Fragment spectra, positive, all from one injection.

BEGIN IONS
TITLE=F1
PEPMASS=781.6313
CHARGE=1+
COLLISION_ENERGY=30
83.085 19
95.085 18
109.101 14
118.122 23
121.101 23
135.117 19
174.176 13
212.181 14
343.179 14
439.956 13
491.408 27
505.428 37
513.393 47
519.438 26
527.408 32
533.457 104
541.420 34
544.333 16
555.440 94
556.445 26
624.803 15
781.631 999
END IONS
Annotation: Likely formula C48H86O6 ([M+Na]+, ion C48H86NaO6+). Likely class: Glycerolipids. Confidence 0.98. Retention 1194 s.
Assigned peaks: m/z 83.085 C6H11+ | m/z 95.085 C7H11+ | m/z 109.101 C8H13+ | m/z 121.101 C9H13+ | m/z 135.117 C10H15+ | m/z 491.408 C31H55O4+ | m/z 513.393 C33H53O4+ | m/z 519.438 C31H60NaO4+ | m/z 533.457 C34H61O4+ | m/z 541.420 C33H58NaO4+ | m/z 555.440 C36H59O4+ | m/z 781.631 C48H86NaO6+ (precursor)

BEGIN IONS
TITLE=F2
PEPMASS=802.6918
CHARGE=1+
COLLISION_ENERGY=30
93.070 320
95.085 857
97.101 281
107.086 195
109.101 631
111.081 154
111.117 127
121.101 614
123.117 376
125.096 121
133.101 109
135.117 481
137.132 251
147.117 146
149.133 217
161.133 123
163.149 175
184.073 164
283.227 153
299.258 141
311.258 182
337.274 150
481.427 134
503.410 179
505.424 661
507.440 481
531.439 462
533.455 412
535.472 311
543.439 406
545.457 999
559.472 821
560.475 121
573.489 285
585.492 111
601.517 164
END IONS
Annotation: Lipid: TG 47:4 (C50H88O6, [M+NH4]+). Retention 1196 s.
Assigned peaks: m/z 93.070 C7H9+ | m/z 95.085 C7H11+ | m/z 97.101 C7H13+ | m/z 107.086 C8H11+ | m/z 109.101 C8H13+ | m/z 111.081 C7H11O+ | m/z 111.117 C8H15+ | m/z 121.101 C9H13+ | m/z 123.117 C9H15+ | m/z 125.096 C8H13O+ | m/z 133.101 C10H13+ | m/z 135.117 C10H15+ | m/z 137.132 C10H17+ | m/z 147.117 C11H15+ | m/z 149.133 C11H17+ | m/z 161.133 C12H17+ | m/z 283.227 C17H31O3+ | m/z 299.258 C18H35O3+ | m/z 311.258 C19H35O3+ | m/z 481.427 C33H55NO+• | m/z 503.410 C32H55O4+ | m/z 505.424 C32H57O4+ | m/z 507.440 C32H59O4+ | m/z 531.439 C34H59O4+ | m/z 533.455 C34H61O4+ | m/z 535.472 C34H63O4+ | m/z 543.439 C35H59O4+ | m/z 545.457 C35H61O4+ | m/z 559.472 C36H63O4+ | m/z 601.517 C39H69O4+

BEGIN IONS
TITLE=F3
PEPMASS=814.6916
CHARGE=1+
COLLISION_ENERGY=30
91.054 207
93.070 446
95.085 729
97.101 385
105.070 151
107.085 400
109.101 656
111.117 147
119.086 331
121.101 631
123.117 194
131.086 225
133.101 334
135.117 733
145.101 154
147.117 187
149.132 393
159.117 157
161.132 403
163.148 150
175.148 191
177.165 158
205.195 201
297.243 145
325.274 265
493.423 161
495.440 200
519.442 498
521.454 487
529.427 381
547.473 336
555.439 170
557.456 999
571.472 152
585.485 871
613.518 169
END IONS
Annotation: Ion formula C51H92NO6+; adduct and structure open. Likely class: Glycerolipids. Confidence 0.99. Retention 1196 s.
Assigned peaks: m/z 91.054 C7H7+ | m/z 93.070 C7H9+ | m/z 95.085 C7H11+ | m/z 97.101 C7H13+ | m/z 105.070 C8H9+ | m/z 107.085 C8H11+ | m/z 109.101 C8H13+ | m/z 111.117 C8H15+ | m/z 119.086 C9H11+ | m/z 121.101 C9H13+ | m/z 123.117 C9H15+ | m/z 131.086 C10H11+ | m/z 133.101 C10H13+ | m/z 135.117 C10H15+ | m/z 145.101 C11H13+ | m/z 147.117 C11H15+ | m/z 149.132 C11H17+ | m/z 159.117 C12H15+ | m/z 161.132 C12H17+ | m/z 163.148 C12H19+ | m/z 175.148 C13H19+ | m/z 205.195 C15H25+ | m/z 325.274 C20H37O3+ | m/z 493.423 C31H57O4+ | m/z 495.440 C31H59O4+ | m/z 521.454 C33H61O4+ | m/z 547.473 C35H63O4+ | m/z 555.439 C36H59O4+ | m/z 557.456 C36H61O4+ | m/z 571.472 C37H63O4+ | m/z 585.485 C38H65O4+ | m/z 613.518 C40H69O4+

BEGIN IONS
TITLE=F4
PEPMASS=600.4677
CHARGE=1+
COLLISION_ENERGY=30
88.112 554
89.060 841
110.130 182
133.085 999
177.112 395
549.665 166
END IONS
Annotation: Ion formula C30H66NO10+; adduct and structure open. Likely class: Organooxygen compounds. Confidence 0.90. Retention 1196 s.
Assigned peaks: m/z 89.060 C4H9O2+ | m/z 133.085 C6H13O3+ | m/z 177.112 C8H17O4+

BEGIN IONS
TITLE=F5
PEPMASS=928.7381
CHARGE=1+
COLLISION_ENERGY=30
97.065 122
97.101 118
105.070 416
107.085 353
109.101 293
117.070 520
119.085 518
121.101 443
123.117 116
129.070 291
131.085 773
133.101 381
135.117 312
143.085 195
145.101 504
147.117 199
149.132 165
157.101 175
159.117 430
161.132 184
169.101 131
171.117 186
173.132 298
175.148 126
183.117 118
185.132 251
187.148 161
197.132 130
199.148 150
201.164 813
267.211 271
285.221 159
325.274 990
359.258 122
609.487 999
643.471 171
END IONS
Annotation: [M+NH4]+ of TG 57:11, C60H94O6 (rule-based lipid annotation). Retention 1199 s.
Assigned peaks: m/z 97.065 C6H9O+ | m/z 97.101 C7H13+ | m/z 105.070 C8H9+ | m/z 107.085 C8H11+ | m/z 109.101 C8H13+ | m/z 117.070 C9H9+ | m/z 119.085 C9H11+ | m/z 121.101 C9H13+ | m/z 123.117 C9H15+ | m/z 129.070 C10H9+ | m/z 131.085 C10H11+ | m/z 133.101 C10H13+ | m/z 135.117 C10H15+ | m/z 143.085 C11H11+ | m/z 145.101 C11H13+ | m/z 147.117 C11H15+ | m/z 149.132 C11H17+ | m/z 157.101 C12H13+ | m/z 159.117 C12H15+ | m/z 161.132 C12H17+ | m/z 169.101 C13H13+ | m/z 171.117 C13H15+ | m/z 173.132 C13H17+ | m/z 175.148 C13H19+ | m/z 183.117 C14H15+ | m/z 185.132 C14H17+ | m/z 187.148 C14H19+ | m/z 197.132 C15H17+ | m/z 199.148 C15H19+ | m/z 201.164 C15H21+ | m/z 267.211 C20H27+ | m/z 285.221 C20H29O+ | m/z 325.274 C20H37O3+ | m/z 359.258 C23H35O3+ | m/z 609.487 C40H65O4+ | m/z 643.471 C43H63O4+

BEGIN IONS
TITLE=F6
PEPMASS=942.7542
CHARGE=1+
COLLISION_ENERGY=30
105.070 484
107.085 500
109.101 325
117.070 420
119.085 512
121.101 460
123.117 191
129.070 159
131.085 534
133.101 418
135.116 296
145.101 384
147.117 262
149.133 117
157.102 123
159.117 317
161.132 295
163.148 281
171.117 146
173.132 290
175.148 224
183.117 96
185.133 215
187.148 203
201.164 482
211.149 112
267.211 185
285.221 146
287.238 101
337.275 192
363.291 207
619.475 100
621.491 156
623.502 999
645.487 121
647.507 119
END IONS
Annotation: Ion formula C61H100NO6+; adduct and structure open. Likely class: Glycerolipids. Confidence 1.00. Retention 1199 s.
Assigned peaks: m/z 105.070 C8H9+ | m/z 107.085 C8H11+ | m/z 109.101 C8H13+ | m/z 117.070 C9H9+ | m/z 119.085 C9H11+ | m/z 121.101 C9H13+ | m/z 123.117 C9H15+ | m/z 129.070 C10H9+ | m/z 131.085 C10H11+ | m/z 133.101 C10H13+ | m/z 135.116 C10H15+ | m/z 145.101 C11H13+ | m/z 147.117 C11H15+ | m/z 149.133 C11H17+ | m/z 157.102 C12H13+ | m/z 159.117 C12H15+ | m/z 161.132 C12H17+ | m/z 163.148 C12H19+ | m/z 171.117 C13H15+ | m/z 173.132 C13H17+ | m/z 175.148 C13H19+ | m/z 183.117 C14H15+ | m/z 185.133 C14H17+ | m/z 187.148 C14H19+ | m/z 201.164 C15H21+ | m/z 267.211 C20H27+ | m/z 285.221 C20H29O+ | m/z 337.275 C24H35N+• | m/z 363.291 C26H37N+• | m/z 621.491 C44H63NO+• | m/z 623.502 C41H67O4+ | m/z 645.487 C43H65O4+

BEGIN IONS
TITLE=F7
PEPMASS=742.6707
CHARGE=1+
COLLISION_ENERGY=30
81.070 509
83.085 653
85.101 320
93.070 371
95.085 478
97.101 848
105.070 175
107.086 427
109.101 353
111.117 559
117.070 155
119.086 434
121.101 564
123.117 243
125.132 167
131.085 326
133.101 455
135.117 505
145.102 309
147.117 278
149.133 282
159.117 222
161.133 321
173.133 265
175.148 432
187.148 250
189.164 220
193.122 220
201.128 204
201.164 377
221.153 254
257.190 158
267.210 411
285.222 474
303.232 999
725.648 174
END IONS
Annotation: Likely formula C48H84O4 ([M+NH4]+, ion C48H88NO4+). Confidence 0.87. Retention 1199 s.
Assigned peaks: m/z 81.070 C6H9+ | m/z 83.085 C6H11+ | m/z 85.101 C6H13+ | m/z 93.070 C7H9+ | m/z 95.085 C7H11+ | m/z 97.101 C7H13+ | m/z 105.070 C8H9+ | m/z 107.086 C8H11+ | m/z 109.101 C8H13+ | m/z 111.117 C8H15+ | m/z 117.070 C9H9+ | m/z 119.086 C9H11+ | m/z 121.101 C9H13+ | m/z 123.117 C9H15+ | m/z 125.132 C9H17+ | m/z 131.085 C10H11+ | m/z 133.101 C10H13+ | m/z 135.117 C10H15+ | m/z 145.102 C11H13+ | m/z 147.117 C11H15+ | m/z 149.133 C11H17+ | m/z 159.117 C12H15+ | m/z 161.133 C12H17+ | m/z 173.133 C13H17+ | m/z 175.148 C13H19+ | m/z 187.148 C14H19+ | m/z 189.164 C14H21+ | m/z 193.122 C12H17O2+ | m/z 201.128 C14H17O+ | m/z 201.164 C15H21+ | m/z 221.153 C14H21O2+ | m/z 257.190 C18H25O+ | m/z 267.210 C20H27+ | m/z 285.222 C20H29O+ | m/z 303.232 C20H31O2+

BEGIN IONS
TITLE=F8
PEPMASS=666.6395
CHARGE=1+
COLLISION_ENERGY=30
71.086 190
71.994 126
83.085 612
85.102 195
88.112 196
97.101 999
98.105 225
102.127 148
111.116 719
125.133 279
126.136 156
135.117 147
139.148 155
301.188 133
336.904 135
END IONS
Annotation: Likely formula C42H80O4 ([M+NH4]+, ion C42H84NO4+). Confidence 0.94. Retention 1199 s.
Assigned peaks: m/z 71.086 C5H11+ | m/z 83.085 C6H11+ | m/z 85.102 C6H13+ | m/z 97.101 C7H13+ | m/z 111.116 C8H15+ | m/z 125.133 C9H17+ | m/z 135.117 C10H15+ | m/z 139.148 C10H19+

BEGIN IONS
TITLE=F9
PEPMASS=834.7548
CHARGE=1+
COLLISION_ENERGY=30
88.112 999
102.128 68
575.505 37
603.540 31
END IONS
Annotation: Ion formula C52H100NO6+; adduct and structure open. Likely class: Glycerolipids. Confidence 0.99. Retention 1199 s.

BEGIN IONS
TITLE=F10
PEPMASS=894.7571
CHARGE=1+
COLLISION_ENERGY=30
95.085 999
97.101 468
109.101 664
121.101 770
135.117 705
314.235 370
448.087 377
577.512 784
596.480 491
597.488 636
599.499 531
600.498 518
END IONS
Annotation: Formula only (level 4): ion C57H100NO6+; adduct uncertain. Retention 1200 s.
Assigned peaks: m/z 95.085 C7H11+ | m/z 97.101 C7H13+ | m/z 109.101 C8H13+ | m/z 121.101 C9H13+ | m/z 135.117 C10H15+ | m/z 596.480 C39H64O4+• | m/z 597.488 C39H65O4+ | m/z 600.498 C38H66NO4+

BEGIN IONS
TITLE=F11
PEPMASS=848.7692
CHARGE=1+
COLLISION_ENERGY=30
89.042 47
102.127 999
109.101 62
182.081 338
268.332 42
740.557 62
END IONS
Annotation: Ion formula C53H102NO6+; adduct and structure open. Likely class: Glycerolipids. Confidence 0.92. Retention 1200 s.
Assigned peaks: m/z 109.101 C8H13+ | m/z 182.081 C9H12NO3+

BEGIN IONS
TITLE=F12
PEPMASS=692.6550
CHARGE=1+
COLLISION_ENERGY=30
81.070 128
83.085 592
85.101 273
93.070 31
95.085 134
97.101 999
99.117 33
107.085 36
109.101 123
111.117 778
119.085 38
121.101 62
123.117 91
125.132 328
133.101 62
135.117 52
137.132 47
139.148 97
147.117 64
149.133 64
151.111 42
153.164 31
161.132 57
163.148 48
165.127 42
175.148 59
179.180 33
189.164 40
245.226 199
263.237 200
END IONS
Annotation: Best ion formula, uncertain: C44H86NO4+. Confidence 0.89. Retention 1201 s.
Assigned peaks: m/z 81.070 C6H9+ | m/z 83.085 C6H11+ | m/z 85.101 C6H13+ | m/z 95.085 C7H11+ | m/z 97.101 C7H13+ | m/z 109.101 C8H13+ | m/z 111.117 C8H15+ | m/z 121.101 C9H13+ | m/z 123.117 C9H15+ | m/z 125.132 C9H17+ | m/z 133.101 C10H13+ | m/z 135.117 C10H15+ | m/z 137.132 C10H17+ | m/z 139.148 C10H19+ | m/z 147.117 C11H15+ | m/z 149.133 C11H17+ | m/z 151.111 C10H15O+ | m/z 161.132 C12H17+ | m/z 163.148 C12H19+ | m/z 165.127 C11H17O+ | m/z 175.148 C13H19+ | m/z 245.226 C18H29+ | m/z 263.237 C18H31O+

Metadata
Acquired on: Thermo Orbitrap ID-X Tribrid
Run type: pooled QC
Method: positive mode lipidomics, C18
Sample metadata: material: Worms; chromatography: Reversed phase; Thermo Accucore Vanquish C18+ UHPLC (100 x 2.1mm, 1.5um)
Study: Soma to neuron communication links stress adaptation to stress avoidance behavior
